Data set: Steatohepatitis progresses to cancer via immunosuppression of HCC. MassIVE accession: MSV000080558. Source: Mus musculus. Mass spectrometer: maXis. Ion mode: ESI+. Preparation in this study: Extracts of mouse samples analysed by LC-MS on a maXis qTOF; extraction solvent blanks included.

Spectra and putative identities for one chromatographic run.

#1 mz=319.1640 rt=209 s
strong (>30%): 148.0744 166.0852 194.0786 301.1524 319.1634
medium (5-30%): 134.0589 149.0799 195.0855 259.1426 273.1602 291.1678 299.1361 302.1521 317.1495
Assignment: C17H23N2O4+; most likely C17H22N2O4 as [M+H]+. No structure assigned.
Annotated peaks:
- 134.0589 = C8H8NO+
- 148.0744 = C9H10NO+
- 166.0852 = C9H12NO2+
- 259.1426 = C15H19N2O2+
- 273.1602 = C16H21N2O2+
- 291.1678 = C16H23N2O3+
- 301.1524 = C17H21N2O3+
- 319.1634 = C17H23N2O4+ (precursor)

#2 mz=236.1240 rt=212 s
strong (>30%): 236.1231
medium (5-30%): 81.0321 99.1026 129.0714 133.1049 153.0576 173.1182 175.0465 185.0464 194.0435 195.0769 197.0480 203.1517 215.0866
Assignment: Unknown.

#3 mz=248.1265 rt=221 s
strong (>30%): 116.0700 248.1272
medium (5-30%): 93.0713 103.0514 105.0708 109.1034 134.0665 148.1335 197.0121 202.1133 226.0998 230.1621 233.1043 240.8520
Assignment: C14H18NO3+; most likely C14H17NO3 as [M+H]+. No structure assigned.
Annotated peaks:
- 116.0700 = C5H10NO2+
- 233.1043 = C13H15NO3+•
- 248.1272 = C14H18NO3+ (precursor)

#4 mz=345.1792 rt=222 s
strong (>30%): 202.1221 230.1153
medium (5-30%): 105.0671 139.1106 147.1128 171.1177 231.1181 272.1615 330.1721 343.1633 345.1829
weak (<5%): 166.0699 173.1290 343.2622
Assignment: C19H25N2O4+; most likely C19H24N2O4 as [M+H]+. No structure assigned.
Annotated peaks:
- 139.1106 = C9H15O+
- 147.1128 = C6H15N2O2+
- 202.1221 = C13H16NO+
- 230.1153 = C14H16NO2+
- 272.1615 = C17H22NO2+
- 345.1829 = C19H25N2O4+ (precursor)
Structure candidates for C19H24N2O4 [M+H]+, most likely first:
- O=C(O)C1CCCN1C(=O)C1CCCN1C(=O)CCc1ccccc1 (in silico), p=13%
- O=C(O)C1CCCN1C(=O)C1CCCN(C(=O)Cc2ccccc2)C1, p=13%
- CC(C)C(NC(=O)C=Cc1ccccc1)C(=O)N1CCCC1C(=O)O, p=6%
- something else, p=68%

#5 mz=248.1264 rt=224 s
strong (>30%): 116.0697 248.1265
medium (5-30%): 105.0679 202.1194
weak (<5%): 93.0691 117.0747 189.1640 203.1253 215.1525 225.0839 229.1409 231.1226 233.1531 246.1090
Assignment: C14H18NO3+; most likely C14H17NO3 as [M+H]+. No structure assigned.
Annotated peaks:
- 116.0697 = C5H10NO2+
- 248.1265 = C14H18NO3+ (precursor)
Structure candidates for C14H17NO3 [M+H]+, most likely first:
- 1-(3-phenylpropanoyl)pyrrolidine-2-carboxylic acid, O=C(O)C1CCCN1C(=O)CCc1ccccc1, p=13%
- 1-[2-(4-methylphenyl)acetyl]pyrrolidine-2-carboxylic acid, Cc1ccc(CC(=O)N2CCCC2C(=O)O)cc1 (in silico), p=8%
- something else, p=79%

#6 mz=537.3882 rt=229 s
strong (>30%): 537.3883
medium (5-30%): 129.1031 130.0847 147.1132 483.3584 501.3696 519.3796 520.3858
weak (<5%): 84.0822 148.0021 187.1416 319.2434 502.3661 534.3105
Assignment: C30H53N2O6+; most likely C30H52N2O6 as [M+H]+. No structure assigned.
Annotated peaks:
- 130.0847 = C6H12NO2+
- 147.1132 = C6H15N2O2+
- 483.3584 = C30H47N2O3+
- 501.3696 = C30H49N2O4+
- 519.3796 = C30H51N2O5+
- 537.3883 = C30H53N2O6+ (precursor)
Structure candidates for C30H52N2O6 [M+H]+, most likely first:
- Lys-bMCA, CC(CCC(=O)NC(CCCCN)C(=O)O)C1CCC2C3C(O)C(O)C4CC(O)CCC4(C)C3CCC12C (in silico), p=9%
- Lys-CA, CC(CCC(=O)NC(CCCCN)C(=O)O)C1CCC2C3C(O)CC4CC(O)CCC4(C)C3CC(O)C12C, p=4%
- something else, p=87%

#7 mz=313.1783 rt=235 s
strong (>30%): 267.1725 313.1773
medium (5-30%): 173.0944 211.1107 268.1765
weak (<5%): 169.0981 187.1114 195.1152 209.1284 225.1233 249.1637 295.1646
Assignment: The ion is C20H25O3+.
Annotated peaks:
- 173.0944 = C12H13O+
- 195.1152 = C15H15+
- 211.1107 = C15H15O+
- 249.1637 = C19H21+
- 267.1725 = C19H23O+
- 313.1773 = C20H25O3+ (precursor)

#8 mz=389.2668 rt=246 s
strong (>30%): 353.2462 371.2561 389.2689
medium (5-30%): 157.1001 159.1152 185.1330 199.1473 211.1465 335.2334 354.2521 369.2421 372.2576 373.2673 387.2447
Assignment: The ion is C24H37O4+.
Annotated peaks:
- 157.1001 = C12H13+
- 159.1152 = C12H15+
- 199.1473 = C15H19+
- 211.1465 = C16H19+
- 335.2334 = C24H31O+
- 353.2462 = C24H33O2+
- 371.2561 = C24H35O3+
- 389.2689 = C24H37O4+ (precursor)

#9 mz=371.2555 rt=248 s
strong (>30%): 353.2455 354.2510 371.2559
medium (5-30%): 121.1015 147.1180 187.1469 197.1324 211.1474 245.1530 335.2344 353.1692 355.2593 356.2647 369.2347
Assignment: The ion is C24H35O3+. May be an in-source fragment.
Annotated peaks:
- 121.1015 = C9H13+
- 187.1469 = C14H19+
- 197.1324 = C15H17+
- 211.1474 = C16H19+
- 245.1530 = C16H21O2+
- 335.2344 = C24H31O+
- 353.2455 = C24H33O2+
- 371.2559 = C24H35O3+ (precursor)

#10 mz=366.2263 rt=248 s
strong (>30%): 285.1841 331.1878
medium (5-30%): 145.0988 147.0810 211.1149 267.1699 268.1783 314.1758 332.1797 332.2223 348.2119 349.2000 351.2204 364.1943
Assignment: The ion is C20H32NO5+.
Annotated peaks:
- 285.1841 = C19H25O2+
- 314.1758 = C19H24NO3+
- 331.1878 = C20H27O4+
- 349.2000 = C20H29O5+

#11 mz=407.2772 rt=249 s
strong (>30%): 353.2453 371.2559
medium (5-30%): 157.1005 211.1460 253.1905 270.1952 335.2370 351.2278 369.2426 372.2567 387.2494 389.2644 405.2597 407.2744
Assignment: The ion is C24H39O5+.
Annotated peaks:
- 157.1005 = C12H13+
- 211.1460 = C16H19+
- 270.1952 = C19H26O+•
- 335.2370 = C24H31O+
- 353.2453 = C24H33O2+
- 371.2559 = C24H35O3+
- 389.2644 = C24H37O4+
- 407.2744 = C24H39O5+ (precursor)

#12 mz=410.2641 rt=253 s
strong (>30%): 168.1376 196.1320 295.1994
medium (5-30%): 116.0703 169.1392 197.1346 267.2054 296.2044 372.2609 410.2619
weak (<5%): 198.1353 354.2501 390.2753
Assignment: C21H36N3O5+; most likely C21H35N3O5 as [M+H]+. No structure assigned. Class: Carboxylic acids and derivatives.
Annotated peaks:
- 116.0703 = C5H10NO2+
- 168.1376 = C10H18NO+
- 196.1320 = C11H18NO2+
- 267.2054 = C15H27N2O2+
- 295.1994 = C16H27N2O3+
- 410.2619 = C21H36N3O5+ (precursor)

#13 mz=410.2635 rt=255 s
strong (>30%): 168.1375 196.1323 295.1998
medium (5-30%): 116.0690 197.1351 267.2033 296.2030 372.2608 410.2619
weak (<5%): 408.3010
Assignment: C21H36N3O5+; most likely C21H35N3O5 as [M+H]+. No structure assigned.
Annotated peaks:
- 116.0690 = C5H10NO2+
- 168.1375 = C10H18NO+
- 196.1323 = C11H18NO2+
- 295.1998 = C16H27N2O3+
- 410.2619 = C21H36N3O5+ (precursor)

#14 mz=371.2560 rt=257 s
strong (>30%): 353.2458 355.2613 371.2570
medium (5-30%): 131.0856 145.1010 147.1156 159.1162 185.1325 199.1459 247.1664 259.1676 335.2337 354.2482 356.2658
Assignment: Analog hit: Cygnocholic acid | CC(CCC(=O)O)C1CC(O)C2C3C(O)CC4CC(O)CCC4(C)C3CCC12C | [M+H-2H2O]+ | delta -2.0157 | -H2. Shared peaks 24, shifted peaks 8. That gives C24H35O3+. Treat the relationship as a lead only.
Annotated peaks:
- 131.0856 = C10H11+
- 145.1010 = C11H13+
- 147.1156 = C11H15+
- 159.1162 = C12H15+
- 185.1325 = C14H17+
- 199.1459 = C15H19+
- 247.1664 = C16H23O2+
- 259.1676 = C17H23O2+
- 335.2337 = C24H31O+
- 353.2458 = C24H33O2+
- 371.2570 = C24H35O3+ (precursor)

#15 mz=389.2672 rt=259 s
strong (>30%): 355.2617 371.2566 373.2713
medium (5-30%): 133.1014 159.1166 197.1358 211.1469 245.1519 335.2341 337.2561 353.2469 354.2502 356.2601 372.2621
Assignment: The ion is C24H37O4+. Class: Steroids and steroid derivatives.
Annotated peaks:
- 133.1014 = C10H13+
- 159.1166 = C12H15+
- 211.1469 = C16H19+
- 245.1519 = C16H21O2+
- 335.2341 = C24H31O+
- 353.2469 = C24H33O2+
- 371.2566 = C24H35O3+

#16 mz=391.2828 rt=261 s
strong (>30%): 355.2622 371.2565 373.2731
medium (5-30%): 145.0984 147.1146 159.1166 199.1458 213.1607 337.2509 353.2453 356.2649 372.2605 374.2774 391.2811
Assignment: The ion is C24H39O4+.
Annotated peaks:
- 159.1166 = C12H15+
- 199.1458 = C15H19+
- 337.2509 = C24H33O+
- 355.2622 = C24H35O2+
- 373.2731 = C24H37O3+
- 391.2811 = C24H39O4+ (precursor)

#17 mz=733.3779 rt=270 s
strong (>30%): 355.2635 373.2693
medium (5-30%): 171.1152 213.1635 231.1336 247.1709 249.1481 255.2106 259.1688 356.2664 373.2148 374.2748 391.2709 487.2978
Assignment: No confident match or formula.

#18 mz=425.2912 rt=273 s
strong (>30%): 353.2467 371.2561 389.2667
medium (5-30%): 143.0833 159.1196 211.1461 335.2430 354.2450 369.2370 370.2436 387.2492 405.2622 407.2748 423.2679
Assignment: C24H41O6+; most likely C24H40O6 as [M+H]+. No structure assigned. Class: Steroids and steroid derivatives.
Annotated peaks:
- 211.1461 = C16H19+
- 335.2430 = C17H35O6+
- 353.2467 = C24H33O2+
- 371.2561 = C24H35O3+
- 389.2667 = C24H37O4+
- 407.2748 = C24H39O5+

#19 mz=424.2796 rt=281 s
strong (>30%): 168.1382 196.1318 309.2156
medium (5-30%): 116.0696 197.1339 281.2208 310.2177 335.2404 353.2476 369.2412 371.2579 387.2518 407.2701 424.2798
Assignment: C22H38N3O5+; most likely C22H37N3O5 as [M+H]+. No structure assigned.
Annotated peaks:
- 116.0696 = C5H10NO2+
- 168.1382 = C10H18NO+
- 196.1318 = C11H18NO2+
- 281.2208 = C16H29N2O2+
- 309.2156 = C17H29N2O3+
- 369.2412 = C22H31N3O2+•
- 387.2518 = C22H33N3O3+•
- 424.2798 = C22H38N3O5+ (precursor)

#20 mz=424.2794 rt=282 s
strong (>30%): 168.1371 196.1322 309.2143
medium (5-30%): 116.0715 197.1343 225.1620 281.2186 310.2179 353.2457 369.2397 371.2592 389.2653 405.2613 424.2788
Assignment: C22H38N3O5+; most likely C22H37N3O5 as [M+H]+. No structure assigned.
Annotated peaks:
- 168.1371 = C10H18NO+
- 196.1322 = C11H18NO2+
- 225.1620 = C17H21+
- 309.2143 = C17H29N2O3+
- 369.2397 = C22H31N3O2+•
- 389.2653 = C22H35N3O3+•
- 424.2788 = C22H38N3O5+ (precursor)

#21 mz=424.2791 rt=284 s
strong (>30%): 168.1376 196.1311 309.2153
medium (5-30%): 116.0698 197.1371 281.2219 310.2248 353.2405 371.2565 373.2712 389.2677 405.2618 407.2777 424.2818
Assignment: C22H38N3O5+; most likely C22H37N3O5 as [M+H]+. No structure assigned.
Annotated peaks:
- 116.0698 = C5H10NO2+
- 168.1376 = C10H18NO+
- 196.1311 = C11H18NO2+
- 281.2219 = C16H29N2O2+
- 309.2153 = C17H29N2O3+
- 310.2248 = C20H28N3+
- 353.2405 = C19H33N2O4+
- 371.2565 = C22H33N3O2+•
- 389.2677 = C22H35N3O3+•
- 405.2618 = C22H35N3O4+•
- 424.2818 = C22H38N3O5+ (precursor)

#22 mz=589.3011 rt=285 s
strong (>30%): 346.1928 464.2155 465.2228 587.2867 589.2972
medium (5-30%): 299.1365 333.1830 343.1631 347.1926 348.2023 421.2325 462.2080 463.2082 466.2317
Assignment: C33H41N4O6+; most likely C33H40N4O6 as [M+H]+. No structure assigned.
Annotated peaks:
- 299.1365 = C17H19N2O3+
- 333.1830 = C23H25O2+
- 343.1631 = C19H23N2O4+
- 346.1928 = C24H26O2+•
- 348.2023 = C19H28N2O4+•
- 463.2082 = C28H31O6+
- 464.2155 = C26H30N3O5+
- 465.2228 = C28H33O6+
- 466.2317 = C26H32N3O5+
- 589.2972 = C33H41N4O6+ (precursor)
Structure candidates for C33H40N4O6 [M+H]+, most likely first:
- CC=C1C(=Cc2[nH]c(C=C3N=C(CC4NC(=O)C(CC)=C4C)C(C)=C3CCC(=O)O)c(CCC(=O)O)c2C)NC(=O)C1C (in silico), p=11%
- something else, p=89%

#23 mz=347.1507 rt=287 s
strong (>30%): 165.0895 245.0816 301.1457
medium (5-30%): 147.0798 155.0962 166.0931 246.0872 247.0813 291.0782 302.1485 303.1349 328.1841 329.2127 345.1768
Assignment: No annotation.

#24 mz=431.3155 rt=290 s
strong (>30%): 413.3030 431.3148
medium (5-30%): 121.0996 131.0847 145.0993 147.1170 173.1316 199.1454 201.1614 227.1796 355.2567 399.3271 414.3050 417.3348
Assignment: The ion is C27H43O4+.
Annotated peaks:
- 121.0996 = C9H13+
- 131.0847 = C10H11+
- 145.0993 = C11H13+
- 147.1170 = C11H15+
- 173.1316 = C13H17+
- 201.1614 = C15H21+
- 227.1796 = C17H23+
- 413.3030 = C27H41O3+
- 431.3148 = C27H43O4+ (precursor)

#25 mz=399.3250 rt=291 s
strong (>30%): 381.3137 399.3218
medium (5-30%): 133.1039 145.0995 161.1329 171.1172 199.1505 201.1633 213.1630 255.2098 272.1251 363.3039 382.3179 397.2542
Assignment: The ion is C27H43O2+.
Annotated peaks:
- 145.0995 = C11H13+
- 171.1172 = C13H15+
- 201.1633 = C15H21+
- 213.1630 = C16H21+
- 255.2098 = C19H27+
- 363.3039 = C27H39+
- 381.3137 = C27H41O+
- 399.3218 = C27H43O2+ (precursor)
Structure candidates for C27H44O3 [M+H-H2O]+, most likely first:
- Calcitriol, C=C1C(=CC=C2CCCC3(C)C2CCC3C(C)CCCC(C)(C)O)CC(O)CC1O, p=21%
- epoxy-7alpha-hydroxycholesterol, CC(CCC1OC1(C)C)C1CCC2C3C(O)C=C4CC(O)CCC4(C)C3CCC12C, p=12%
- Secalciferol, C=C1CCC(O)CC1=CC=C1CCCC2(C)C1CCC2C(C)CCC(O)C(C)(C)O, p=11%
- Tacalcitol, C=C1C(=CC=C2CCCC3(C)C2CCC3C(C)CCC(O)C(C)C)CC(O)CC1O, p=6%
- something else, p=50%

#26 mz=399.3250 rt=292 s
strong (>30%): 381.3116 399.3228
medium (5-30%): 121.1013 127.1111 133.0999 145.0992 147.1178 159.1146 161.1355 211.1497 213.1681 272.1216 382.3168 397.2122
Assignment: The ion is C27H43O2+.
Annotated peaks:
- 121.1013 = C9H13+
- 127.1111 = C8H15O+
- 133.0999 = C10H13+
- 381.3116 = C27H41O+
- 399.3228 = C27H43O2+ (precursor)
Structure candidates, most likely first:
- Secalciferol, C=C1CCC(O)CC1=CC=C1CCCC2(C)C1CCC2C(C)CCC(O)C(C)(C)O as [M+H-H2O]+, p=8%
- C=CC(CCC1(O)CC1)C1CCC2C3CC=C4CC(O)CCC4(C)C3CCC12C as [M+H]+, p=6%
- CC(C)=CCCC(C)C1CCC2C3=CC=C4CC(O)CC(O)C4(C)C3CCC21C as [M+H]+, p=5%
- something else, p=81%

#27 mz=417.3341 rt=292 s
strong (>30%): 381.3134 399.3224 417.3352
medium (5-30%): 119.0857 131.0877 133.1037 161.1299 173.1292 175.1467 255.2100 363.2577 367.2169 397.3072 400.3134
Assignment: The ion is C27H45O3+.
Annotated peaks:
- 119.0857 = C9H11+
- 175.1467 = C13H19+
- 255.2100 = C19H27+
- 381.3134 = C27H41O+
- 399.3224 = C27H43O2+
- 417.3352 = C27H45O3+ (precursor)
Structure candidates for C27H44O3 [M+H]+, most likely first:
- Calcitriol, C=C1C(=CC=C2CCCC3(C)C2CCC3C(C)CCCC(C)(C)O)CC(O)CC1O, p=23%
- Secalciferol, C=C1CCC(O)CC1=CC=C1CCCC2(C)C1CCC2C(C)CCC(O)C(C)(C)O, p=5%
- something else, p=72%

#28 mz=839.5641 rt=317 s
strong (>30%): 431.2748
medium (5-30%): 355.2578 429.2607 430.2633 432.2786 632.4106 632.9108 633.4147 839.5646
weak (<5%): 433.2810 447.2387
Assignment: The ion is C48H80NaO10+. Class: Steroids and steroid derivatives.
Annotated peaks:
- 355.2578 = C22H36NaO2+
- 447.2387 = C25H35O7+

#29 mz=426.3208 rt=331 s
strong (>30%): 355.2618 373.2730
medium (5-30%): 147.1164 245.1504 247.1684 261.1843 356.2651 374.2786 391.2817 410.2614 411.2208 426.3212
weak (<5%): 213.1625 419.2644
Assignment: C24H40O5, [M+NH4]+: cholic acid or an isomer (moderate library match). CC(CCC(=O)O)C1CCC2C3C(O)CC4CC(O)CCC4(C)C3CC(O)C12C.
Annotated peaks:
- 147.1164 = C11H15+
- 213.1625 = C16H21+
- 355.2618 = C24H35O2+
- 373.2730 = C24H37O3+
- 391.2817 = C24H39O4+
- 426.3212 = C24H44NO5+ (precursor)

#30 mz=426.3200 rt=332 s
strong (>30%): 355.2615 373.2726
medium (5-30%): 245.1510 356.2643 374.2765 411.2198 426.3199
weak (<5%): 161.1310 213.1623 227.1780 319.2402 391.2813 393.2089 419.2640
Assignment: Level 2: cholic acid | C24H40O5 | [M+NH4]+ | CC(CCC(=O)O)C1CCC2C3C(O)CC4CC(O)CCC4(C)C3CC(O)C12C No standard was run, so an isomer is possible.
Annotated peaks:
- 161.1310 = C12H17+
- 213.1623 = C16H21+
- 227.1780 = C17H23+
- 355.2615 = C24H35O2+
- 373.2726 = C24H37O3+
- 391.2813 = C24H39O4+
- 426.3199 = C24H44NO5+ (precursor)

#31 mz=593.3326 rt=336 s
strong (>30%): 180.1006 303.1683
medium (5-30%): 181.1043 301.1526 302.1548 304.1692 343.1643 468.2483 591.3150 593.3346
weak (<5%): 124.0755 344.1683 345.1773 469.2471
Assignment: C33H45N4O6+; most likely C33H44N4O6 as [M+H]+. No structure assigned. Class: Tetrapyrroles and derivatives.
Annotated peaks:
- 180.1006 = C10H14NO2+
- 301.1526 = C17H21N2O3+
- 303.1683 = C17H23N2O3+
- 343.1643 = C19H23N2O4+
- 593.3346 = C33H45N4O6+ (precursor)
Structure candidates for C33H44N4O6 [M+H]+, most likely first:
- Urobilinogen, CCC1=C(C)C(Cc2[nH]c(Cc3[nH]c(CC4NC(=O)C(C)=C4CC)c(C)c3CCC(=O)O)c(CCC(=O)O)c2C)NC1=O, p=47%
- CCC1=C(C)C(Cc2[nH]c(Cc3[nH]c(CC4NC(=O)C(CC)=C4C)c(C)c3CCC(=O)O)c(CCC(=O)O)c2C)NC1=O, p=14%
- something else, p=39%

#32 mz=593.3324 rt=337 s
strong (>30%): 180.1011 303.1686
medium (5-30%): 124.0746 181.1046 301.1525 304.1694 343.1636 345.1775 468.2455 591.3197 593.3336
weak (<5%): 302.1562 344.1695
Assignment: C33H45N4O6+; most likely C33H44N4O6 as [M+H]+. No structure assigned. Class: Tetrapyrroles and derivatives.
Annotated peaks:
- 124.0746 = C7H10NO+
- 180.1011 = C10H14NO2+
- 301.1525 = C17H21N2O3+
- 303.1686 = C17H23N2O3+
- 343.1636 = C19H23N2O4+
- 468.2455 = C26H34N3O5+
- 593.3336 = C33H45N4O6+ (precursor)
Structure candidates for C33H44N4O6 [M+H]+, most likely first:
- Urobilinogen, CCC1=C(C)C(Cc2[nH]c(Cc3[nH]c(CC4NC(=O)C(C)=C4CC)c(C)c3CCC(=O)O)c(CCC(=O)O)c2C)NC1=O, p=47%
- CCC1=C(C)C(Cc2[nH]c(Cc3[nH]c(CC4NC(=O)C(CC)=C4C)c(C)c3CCC(=O)O)c(CCC(=O)O)c2C)NC1=O, p=14%
- something else, p=39%

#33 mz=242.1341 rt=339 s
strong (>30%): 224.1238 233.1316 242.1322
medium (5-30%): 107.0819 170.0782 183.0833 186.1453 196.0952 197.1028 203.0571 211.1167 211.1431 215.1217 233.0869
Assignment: Not annotated.
